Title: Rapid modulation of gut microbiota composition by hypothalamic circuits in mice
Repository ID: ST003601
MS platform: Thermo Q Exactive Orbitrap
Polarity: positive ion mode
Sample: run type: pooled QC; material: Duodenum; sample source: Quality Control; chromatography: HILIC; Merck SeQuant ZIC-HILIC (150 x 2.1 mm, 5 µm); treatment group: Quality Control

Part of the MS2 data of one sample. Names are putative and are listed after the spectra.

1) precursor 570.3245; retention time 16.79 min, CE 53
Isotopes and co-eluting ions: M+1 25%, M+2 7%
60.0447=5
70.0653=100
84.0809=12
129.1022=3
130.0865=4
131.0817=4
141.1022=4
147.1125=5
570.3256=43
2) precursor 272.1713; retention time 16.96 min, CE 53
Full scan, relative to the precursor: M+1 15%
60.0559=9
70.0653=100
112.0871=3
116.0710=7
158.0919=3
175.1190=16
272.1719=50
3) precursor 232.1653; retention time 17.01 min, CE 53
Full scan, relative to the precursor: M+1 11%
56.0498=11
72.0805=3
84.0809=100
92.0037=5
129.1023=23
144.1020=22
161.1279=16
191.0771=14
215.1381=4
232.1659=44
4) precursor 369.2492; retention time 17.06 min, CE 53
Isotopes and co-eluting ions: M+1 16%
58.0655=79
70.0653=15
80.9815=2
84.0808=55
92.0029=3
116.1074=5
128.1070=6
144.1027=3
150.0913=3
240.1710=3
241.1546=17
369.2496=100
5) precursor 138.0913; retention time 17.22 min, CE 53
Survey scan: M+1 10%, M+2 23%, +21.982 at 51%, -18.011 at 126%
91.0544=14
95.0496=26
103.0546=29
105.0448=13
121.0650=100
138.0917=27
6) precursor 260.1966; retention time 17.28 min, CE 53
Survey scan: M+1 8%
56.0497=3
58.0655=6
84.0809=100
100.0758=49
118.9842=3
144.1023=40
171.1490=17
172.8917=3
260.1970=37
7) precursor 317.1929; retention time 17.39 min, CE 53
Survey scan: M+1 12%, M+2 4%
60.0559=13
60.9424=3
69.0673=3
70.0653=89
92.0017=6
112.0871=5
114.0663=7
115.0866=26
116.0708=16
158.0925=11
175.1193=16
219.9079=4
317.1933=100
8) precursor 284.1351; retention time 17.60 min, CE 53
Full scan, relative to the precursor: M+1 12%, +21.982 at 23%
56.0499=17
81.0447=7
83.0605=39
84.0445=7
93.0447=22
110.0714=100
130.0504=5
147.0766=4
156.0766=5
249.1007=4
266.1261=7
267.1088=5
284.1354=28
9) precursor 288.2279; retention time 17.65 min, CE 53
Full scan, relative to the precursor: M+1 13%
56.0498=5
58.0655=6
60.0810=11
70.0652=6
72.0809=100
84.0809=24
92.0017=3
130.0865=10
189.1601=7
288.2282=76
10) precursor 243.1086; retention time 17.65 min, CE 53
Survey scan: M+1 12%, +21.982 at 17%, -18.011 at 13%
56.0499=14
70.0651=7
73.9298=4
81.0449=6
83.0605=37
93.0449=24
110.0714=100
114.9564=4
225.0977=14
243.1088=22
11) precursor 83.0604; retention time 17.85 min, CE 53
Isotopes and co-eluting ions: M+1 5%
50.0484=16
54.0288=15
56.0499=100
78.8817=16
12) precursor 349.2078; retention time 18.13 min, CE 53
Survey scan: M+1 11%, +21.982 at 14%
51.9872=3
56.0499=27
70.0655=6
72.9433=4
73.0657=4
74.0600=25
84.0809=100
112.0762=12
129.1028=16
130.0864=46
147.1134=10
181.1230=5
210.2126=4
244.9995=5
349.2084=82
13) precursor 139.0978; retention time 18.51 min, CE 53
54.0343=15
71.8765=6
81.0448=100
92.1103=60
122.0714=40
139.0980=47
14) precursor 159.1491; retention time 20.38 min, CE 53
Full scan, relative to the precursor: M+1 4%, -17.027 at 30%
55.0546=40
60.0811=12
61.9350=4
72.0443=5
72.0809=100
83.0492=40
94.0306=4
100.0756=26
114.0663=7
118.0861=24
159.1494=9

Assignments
1 (570.3245): Ion formula C25H44N7O8+; adduct and structure open. Confidence 0.96.
Peak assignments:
  60.0447 C2H6NO+
  70.0653 C4H8N+
  84.0809 C5H10N+
  130.0865 C6H12NO2+
  141.1022 C7H13N2O+
  147.1125 C6H15N2O2+
  570.3256 precursor
2 (272.1713): C11H22N5O3+; most likely C11H21N5O3 as [M+H]+. No structure assigned. Likely class: Carboxylic acids and derivatives.
Peak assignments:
  70.0653 C4H8N+
  116.0710 C5H10NO2+
  175.1190 C6H15N4O2+ (C5H7NO lost)
  272.1719 precursor
Structure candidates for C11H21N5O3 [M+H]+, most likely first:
  NC(N)=NCCCC(N)C(=O)N1CCCC1C(=O)O, p=0.40
  Prolylarginine, N=C(N)NCCCC(NC(=O)C1CCCN1)C(=O)O, p=0.07
  something else, p=0.53
3 (232.1653): C10H22N3O3+; most likely C10H21N3O3 as [M+H]+. No structure assigned.
Peak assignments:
  56.0498 C3H6N+
  84.0809 C5H10N+
  129.1023 C6H13N2O+
  144.1020 C7H14NO2+ (C3H8N2O lost)
  161.1279 C7H17N2O2+ (C3H5NO lost)
  232.1659 precursor
Structure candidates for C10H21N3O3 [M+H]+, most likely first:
  COC(=O)C(CCCCN)NC(=O)C(C)N (in silico), p=0.18
  something else, p=0.82
4 (369.2492): Tentative composition C18H33N4O4+. Confidence 0.77.
Peak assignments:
  58.0655 C3H8N+
  70.0653 C4H8N+
  84.0808 C5H10N+
  116.1074 C6H14NO+
  128.1070 C7H14NO+
  144.1027 C7H14NO2+
  150.0913 C9H12NO+
  241.1546 C12H21N2O3+
  369.2496 precursor
5 (138.0913): [M+H]+ of Tyramine (C8H11NO); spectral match. NCCc1ccc(O)cc1 Ambiguous: m-Tyramine (NCCc1cccc(O)c1) fits too.
Peak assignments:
  91.0544 C7H7+ (CH5NO lost)
  95.0496 C6H7O+ (C2H5N lost)
  103.0546 C8H7+ (H2O + NH3 lost)
  121.0650 C8H9O+ (NH3 lost)
  138.0917 precursor
6 (260.1966): C12H26N3O3+; most likely C12H25N3O3 as [M+H]+. No structure assigned. Likely class: Carboxylic acids and derivatives.
Peak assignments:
  58.0655 C3H8N+
  84.0809 C5H10N+
  100.0758 C5H10NO+
  144.1023 C7H14NO2+
  171.1490 C9H19N2O+ (C3H7NO2 lost)
  260.1970 precursor
Structure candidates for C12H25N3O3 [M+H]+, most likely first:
  CC(=O)NCCCNCCCCNCCC(=O)O (in silico), p=0.22
  something else, p=0.78
7 (317.1929): Ion formula C12H25N6O4+; adduct and structure open.
Peak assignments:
  70.0653 C4H8N+
  112.0871 C5H10N3+
  114.0663 C4H8N3O+
  115.0866 C5H11N2O+
  116.0708 C5H10NO2+
  158.0925 C6H12N3O2+
  175.1193 C6H15N4O2+
  317.1933 precursor
8 (284.1351): C11H18N5O4+; most likely C11H17N5O4 as [M+H]+. No structure assigned. Likely class: Carboxylic acids and derivatives. Confidence 1.00.
Peak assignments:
  56.0499 C3H6N+
  81.0447 C4H5N2+
  83.0605 C4H7N2+
  84.0445 C4H6NO+
  93.0447 C5H5N2+
  110.0714 C5H8N3+
  130.0504 C5H8NO3+
  156.0766 C6H10N3O2+
  267.1088 C11H15N4O4+ (NH3 lost)
  284.1354 precursor
Structure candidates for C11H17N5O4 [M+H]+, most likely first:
  Histidylglutamine, NC(=O)CCC(NC(=O)C(N)Cc1c[nH]cn1)C(=O)O, p=0.45
  something else, p=0.55
9 (288.2279): Tentative composition C14H30N3O3+.
Peak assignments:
  56.0498 C3H6N+
  58.0655 C3H8N+
  60.0810 C3H10N+
  70.0652 C4H8N+
  72.0809 C4H10N+
  84.0809 C5H10N+
  130.0865 C6H12NO2+
  189.1601 C9H21N2O2+ (C5H9NO lost)
  288.2282 precursor
10 (243.1086): Ion formula C9H15N4O4+; adduct and structure open.
Peak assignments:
  56.0499 C3H6N+
  70.0651 C4H8N+
  81.0449 C4H5N2+
  83.0605 C4H7N2+
  93.0449 C5H5N2+
  110.0714 C5H8N3+
  225.0977 C9H13N4O3+ (H2O lost)
  243.1088 precursor
11 (83.0604): Ion formula C4H7N2+; adduct and structure open. May be an in-source fragment.
Peak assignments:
  56.0499 C3H6N+ (HCN lost)
12 (349.2078): C14H29N4O6+; most likely C14H28N4O6 as [M+H]+. No structure assigned. Likely class: Polypeptides. Confidence 0.96.
Peak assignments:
  56.0499 C3H6N+
  70.0655 C4H8N+
  74.0600 C3H8NO+
  84.0809 C5H10N+
  112.0762 C6H10NO+
  129.1028 C6H13N2O+
  130.0864 C6H12NO2+
  147.1134 C6H15N2O2+
  181.1230 C11H17O2+
  349.2084 precursor
Structure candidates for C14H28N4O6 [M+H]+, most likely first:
  Thr-Thr-Lys, CC(O)C(N)C(=O)NC(C(=O)NC(CCCCN)C(=O)O)C(C)O, p=0.47
  Thr-Lys-Thr, CC(O)C(N)C(=O)NC(CCCCN)C(=O)NC(C(=O)O)C(C)O, p=0.04
  something else, p=0.49
13 (139.0978): Ion formula C6H11N4+; adduct and structure open. Confidence 1.00.
Peak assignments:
  54.0343 C3H4N+ (C3H7N3 lost)
  81.0448 C4H5N2+ (C2H6N2 lost)
  122.0714 C6H8N3+ (NH3 lost)
  139.0980 precursor
14 (159.1491): Ion formula C8H19N2O+; adduct and structure open. Confidence 0.99.
Peak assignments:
  55.0546 C4H7+
  60.0811 C3H10N+ (C5H9NO lost)
  72.0443 C3H6NO+ (C5H13N lost)
  72.0809 C4H10N+ (C4H9NO lost)
  83.0492 C5H7O+ (C3H12N2 lost)
  100.0756 C5H10NO+ (C3H9N lost)
  159.1494 precursor
